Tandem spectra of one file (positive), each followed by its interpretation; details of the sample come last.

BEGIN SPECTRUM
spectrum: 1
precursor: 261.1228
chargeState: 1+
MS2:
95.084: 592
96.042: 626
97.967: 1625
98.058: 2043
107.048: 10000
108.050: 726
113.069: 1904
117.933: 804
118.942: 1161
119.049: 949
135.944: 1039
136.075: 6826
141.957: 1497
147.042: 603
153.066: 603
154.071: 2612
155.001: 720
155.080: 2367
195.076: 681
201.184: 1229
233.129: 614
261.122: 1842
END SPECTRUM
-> Tentative: cyclo(tyrosyl-prolyl) (C14H16N2O3, [M+H]+), O=C1NC(Cc2ccc(O)cc2)C(=O)N2CCCC12, or a close isomer. tR 1.6 min.
Assigned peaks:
- m/z 261.122 C14H17N2O3+ precursor
- m/z 155.080 C7H11N2O2+ (C7H6O lost)
- m/z 147.042 C9H7O2+ (C5H10N2O lost)
- m/z 136.075 C8H10NO+ (C6H7NO2 lost)
- m/z 119.049 C8H7O+ (C6H10N2O2 lost)
- m/z 113.069 C5H9N2O+ (C9H8O2 lost)
- m/z 107.048 C7H7O+ (C7H10N2O2 lost)
- m/z 98.058 C5H8NO+ (C9H9NO2 lost)

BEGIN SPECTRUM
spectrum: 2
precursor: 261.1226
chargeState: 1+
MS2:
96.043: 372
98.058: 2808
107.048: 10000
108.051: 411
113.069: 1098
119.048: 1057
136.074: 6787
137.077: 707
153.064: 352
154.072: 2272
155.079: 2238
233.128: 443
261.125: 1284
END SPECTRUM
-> Tentative: cyclo(tyrosyl-prolyl) (C14H16N2O3, [M+H]+), O=C1NC(Cc2ccc(O)cc2)C(=O)N2CCCC12, or a close isomer. tR 1.7 min.
Assigned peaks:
- m/z 233.128 C13H17N2O2+ (CO lost)
- m/z 155.079 C7H11N2O2+ (C7H6O lost)
- m/z 153.064 C7H9N2O2+ (C7H8O lost)
- m/z 136.074 C8H10NO+ (C6H7NO2 lost)
- m/z 119.048 C8H7O+ (C6H10N2O2 lost)
- m/z 113.069 C5H9N2O+ (C9H8O2 lost)
- m/z 107.048 C7H7O+ (C7H10N2O2 lost)
- m/z 98.058 C5H8NO+ (C9H9NO2 lost)

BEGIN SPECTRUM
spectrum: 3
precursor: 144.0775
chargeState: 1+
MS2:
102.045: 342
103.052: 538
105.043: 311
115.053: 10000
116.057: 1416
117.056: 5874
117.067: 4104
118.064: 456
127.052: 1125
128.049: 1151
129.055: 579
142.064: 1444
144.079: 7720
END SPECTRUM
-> Ion formula C10H10N+; adduct and structure open. tR 2.3 min.
Assigned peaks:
- m/z 144.079 C10H10N+ precursor
- m/z 128.049 C9H6N+ (CH4 lost)
- m/z 127.052 C10H7+ (NH3 lost)
- m/z 117.067 C9H9+ (HCN lost)
- m/z 115.053 C9H7+ (CH3N lost)
- m/z 103.052 C8H7+ (C2H3N lost)

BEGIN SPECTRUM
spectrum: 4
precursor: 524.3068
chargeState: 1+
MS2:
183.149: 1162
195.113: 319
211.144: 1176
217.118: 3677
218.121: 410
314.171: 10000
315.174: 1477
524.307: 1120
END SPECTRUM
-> Likely formula C25H41N5O7 ([M+H]+, ion C25H42N5O7+). tR 3.5 min.
Assigned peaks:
- m/z 524.307 C25H42N5O7+ precursor
- m/z 211.144 C11H19N2O2+
- m/z 183.149 C10H19N2O+
Structure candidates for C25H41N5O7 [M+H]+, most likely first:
- CCC(C)C(NC(=O)C1CCCN1)C(=O)N1CCCC1C(=O)N1CCCC1C(=O)NC(C(=O)O)C(C)O (in silico), p=16%
- CC(C)CC(NC(=O)C1CCCN1)C(=O)N1CCCC1C(=O)N1CCCC1C(=O)NC(C(=O)O)C(C)O (in silico), p=8%
- something else, p=76%

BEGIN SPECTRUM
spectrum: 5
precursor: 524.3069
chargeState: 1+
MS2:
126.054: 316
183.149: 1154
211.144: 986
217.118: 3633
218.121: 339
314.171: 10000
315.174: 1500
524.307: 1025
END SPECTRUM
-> Likely formula C25H41N5O7 ([M+H]+, ion C25H42N5O7+). tR 3.7 min.
Assigned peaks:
- m/z 524.307 C25H42N5O7+ precursor
- m/z 183.149 C10H19N2O+
Structure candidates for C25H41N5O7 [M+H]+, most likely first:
- CCC(C)C(NC(=O)C1CCCN1)C(=O)N1CCCC1C(=O)N1CCCC1C(=O)NC(C(=O)O)C(C)O (in silico), p=16%
- CC(C)CC(NC(=O)C1CCCN1)C(=O)N1CCCC1C(=O)N1CCCC1C(=O)NC(C(=O)O)C(C)O (in silico), p=8%
- something else, p=76%

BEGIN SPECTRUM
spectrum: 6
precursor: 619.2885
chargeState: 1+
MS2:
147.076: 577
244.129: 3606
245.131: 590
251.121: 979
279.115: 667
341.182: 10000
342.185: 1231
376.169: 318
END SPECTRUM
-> Likely formula C29H42N6O7S ([M+H]+, ion C29H43N6O7S+). tR 4.0 min.
Assigned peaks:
- m/z 147.076 C5H11N2O3+
Structure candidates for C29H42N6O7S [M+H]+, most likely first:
- CSCCC(N)C(=O)NC(Cc1ccccc1)C(=O)N1CCCC1C(=O)N1CCCC1C(=O)NC(CCC(N)=O)C(=O)O (in silico), p=22%
- something else, p=78%

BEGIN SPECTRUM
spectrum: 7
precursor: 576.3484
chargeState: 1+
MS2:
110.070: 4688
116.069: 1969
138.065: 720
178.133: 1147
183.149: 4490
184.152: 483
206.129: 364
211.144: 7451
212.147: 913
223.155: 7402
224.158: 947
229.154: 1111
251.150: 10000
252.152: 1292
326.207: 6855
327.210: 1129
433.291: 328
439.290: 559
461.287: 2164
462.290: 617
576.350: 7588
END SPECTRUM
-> Likely formula C28H45N7O6 ([M+H]+, ion C28H46N7O6+). tR 4.8 min.
Assigned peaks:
- m/z 576.350 C28H46N7O6+ precursor
- m/z 183.149 C10H19N2O+
- m/z 138.065 C6H8N3O+
- m/z 116.069 C5H10NO2+
- m/z 110.070 C5H8N3+
Structure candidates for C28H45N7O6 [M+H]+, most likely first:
- CC(C)CC(NC(=O)C1CCCN1C(=O)C(CC(C)C)NC(=O)C(N)Cc1cnc[nH]1)C(=O)N1CCCC1C(=O)O, p=13%
- CCC(C)C(NC(=O)C1CCCN1C(=O)C(NC(=O)C(N)Cc1cnc[nH]1)C(C)CC)C(=O)N1CCCC1C(=O)O (in silico), p=4%
- CCC(C)C(NC(=O)C(N)Cc1cnc[nH]1)C(=O)N1CCCC1C(=O)NC(CC(C)C)C(=O)N1CCCC1C(=O)O (in silico), p=3%
- something else, p=80%

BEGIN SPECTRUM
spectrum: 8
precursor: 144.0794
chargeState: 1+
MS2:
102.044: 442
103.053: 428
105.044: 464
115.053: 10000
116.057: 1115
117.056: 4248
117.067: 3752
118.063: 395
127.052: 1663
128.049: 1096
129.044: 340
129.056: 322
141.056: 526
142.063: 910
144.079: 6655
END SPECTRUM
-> Ion formula C10H10N+; adduct and structure open. tR 6.7 min.
Assigned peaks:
- m/z 144.079 C10H10N+ precursor
- m/z 128.049 C9H6N+ (CH4 lost)
- m/z 127.052 C10H7+ (NH3 lost)
- m/z 117.067 C9H9+ (HCN lost)
- m/z 115.053 C9H7+ (CH3N lost)
- m/z 103.053 C8H7+ (C2H3N lost)

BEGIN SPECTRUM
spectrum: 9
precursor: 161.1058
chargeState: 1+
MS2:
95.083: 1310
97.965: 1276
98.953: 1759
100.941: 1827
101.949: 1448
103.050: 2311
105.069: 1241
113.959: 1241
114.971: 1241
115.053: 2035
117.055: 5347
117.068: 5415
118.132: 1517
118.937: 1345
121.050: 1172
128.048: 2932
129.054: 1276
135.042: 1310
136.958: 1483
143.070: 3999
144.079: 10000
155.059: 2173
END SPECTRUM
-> Ion formula C10H13N2+; adduct and structure open. tR 6.9 min.
Assigned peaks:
- m/z 144.079 C10H10N+ (NH3 lost)
- m/z 117.068 C9H9+ (CH4N2 lost)
- m/z 115.053 C9H7+ (CH6N2 lost)
- m/z 105.069 C8H9+ (C2H4N2 lost)
- m/z 95.083 C7H11+ (C3H2N2 lost)
Structure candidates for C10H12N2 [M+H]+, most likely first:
- Tryptamine, NCCc1c[nH]c2ccccc12, p=7%
- Anatabine, C1=CCC(c2cccnc2)NC1, p=7%
- something else, p=86%

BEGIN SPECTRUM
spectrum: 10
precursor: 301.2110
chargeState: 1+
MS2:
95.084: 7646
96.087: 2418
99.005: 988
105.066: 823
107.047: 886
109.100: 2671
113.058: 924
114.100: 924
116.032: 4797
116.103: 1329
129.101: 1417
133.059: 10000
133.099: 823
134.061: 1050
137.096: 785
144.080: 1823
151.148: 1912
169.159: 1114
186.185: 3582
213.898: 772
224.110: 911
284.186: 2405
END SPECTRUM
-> Likely formula C15H28N2O4 ([M+H]+, ion C15H29N2O4+). tR 7.9 min.
Assigned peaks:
- m/z 186.185 C11H24NO+ (C4H5NO3 lost)
- m/z 169.159 C11H21O+ (C4H8N2O3 lost)
- m/z 151.148 C11H19+ (C4H10N2O4 lost)
- m/z 144.080 C10H10N+ (C5H19NO4 lost)
- m/z 137.096 C9H13O+ (C6H16N2O3 lost)
- m/z 133.099 C10H13+ (C5H16N2O4 lost)
- m/z 133.059 C4H9N2O3+ (C11H20O lost)
- m/z 129.101 C6H13N2O+ (C9H16O3 lost)
- m/z 116.032 C4H6NO3+ (C11H23NO lost)
- m/z 113.058 C6H9O2+ (C9H20N2O2 lost)
- m/z 109.100 C8H13+ (C7H16N2O4 lost)
- m/z 107.047 C7H7O+ (C8H22N2O3 lost)
- m/z 105.066 C3H9N2O2+ (C12H20O2 lost)
- m/z 99.005 C4H3O3+
- m/z 95.084 C7H11+

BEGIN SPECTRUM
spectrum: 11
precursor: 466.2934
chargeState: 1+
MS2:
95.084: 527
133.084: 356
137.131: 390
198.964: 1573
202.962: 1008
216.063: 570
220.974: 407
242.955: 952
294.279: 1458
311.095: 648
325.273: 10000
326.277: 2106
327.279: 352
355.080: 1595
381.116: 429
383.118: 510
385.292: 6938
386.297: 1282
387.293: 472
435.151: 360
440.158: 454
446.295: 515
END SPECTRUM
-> LPE 17:1, C22H44NO7P, [M+H]+; lysophosphatidylethanolamine by its class-specific fragments. tR 10.2 min.
Assigned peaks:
- m/z 325.273 C20H37O3+ (C2H8NO4P lost)
- m/z 294.279 C19H36NO+ (C3H9O6P lost)
- m/z 95.084 C7H11+

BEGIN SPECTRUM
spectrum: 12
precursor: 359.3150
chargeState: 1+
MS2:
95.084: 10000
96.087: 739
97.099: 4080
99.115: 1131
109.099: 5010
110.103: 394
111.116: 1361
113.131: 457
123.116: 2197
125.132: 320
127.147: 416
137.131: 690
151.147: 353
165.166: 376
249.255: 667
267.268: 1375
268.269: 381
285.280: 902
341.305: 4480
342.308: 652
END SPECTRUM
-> [M+H]+ of MG 18:0, C21H42O4. tR 13.6 min.
Assigned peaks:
- m/z 341.305 C21H41O3+ (H2O lost)
- m/z 267.268 C18H35O+ (C3H8O3 lost)
- m/z 249.255 C18H33+ (C3H10O4 lost)
- m/z 137.131 C10H17+
- m/z 127.147 C9H19+
- m/z 123.116 C9H15+
- m/z 113.131 C8H17+
- m/z 111.116 C8H15+
- m/z 109.099 C8H13+
- m/z 99.115 C7H15+
- m/z 97.099 C7H13+
- m/z 95.084 C7H11+

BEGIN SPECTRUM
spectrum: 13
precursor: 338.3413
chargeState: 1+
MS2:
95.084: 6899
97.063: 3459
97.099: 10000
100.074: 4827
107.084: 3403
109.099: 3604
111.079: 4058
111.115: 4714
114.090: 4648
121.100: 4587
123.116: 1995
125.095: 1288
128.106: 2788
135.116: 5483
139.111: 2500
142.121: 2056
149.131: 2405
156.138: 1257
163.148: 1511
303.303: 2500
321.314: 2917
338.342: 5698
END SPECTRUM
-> [M+H]+ of C22H43NO. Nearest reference: FA 22:1 amide; the fit is partial. The chain is known only by its carbons and double bonds. tR 14.3 min.
Assigned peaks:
- m/z 338.342 C22H44NO+ precursor
- m/z 321.314 C22H41O+ (NH3 lost)
- m/z 303.303 C22H39+ (H2O + NH3 lost)
- m/z 163.148 C12H19+ (C10H25NO lost)
- m/z 156.138 C9H18NO+ (C13H26 lost)
- m/z 149.131 C11H17+ (C11H27NO lost)
- m/z 142.121 C8H16NO+ (C14H28 lost)
- m/z 139.111 C9H15O+ (C13H29N lost)
- m/z 135.116 C10H15+
- m/z 128.106 C7H14NO+
- m/z 125.095 C8H13O+
- m/z 123.116 C9H15+
- m/z 121.100 C9H13+
- m/z 114.090 C6H12NO+
- m/z 111.115 C8H15+
- m/z 109.099 C8H13+
- m/z 107.084 C8H11+
- m/z 100.074 C5H10NO+
- m/z 97.099 C7H13+
- m/z 95.084 C7H11+

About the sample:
Species: Xenorhabdus
MS platform: impact
Preparation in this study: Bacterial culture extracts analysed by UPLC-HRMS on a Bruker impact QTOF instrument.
Title: Xenorhabdus Photorhabdus GoetheUni
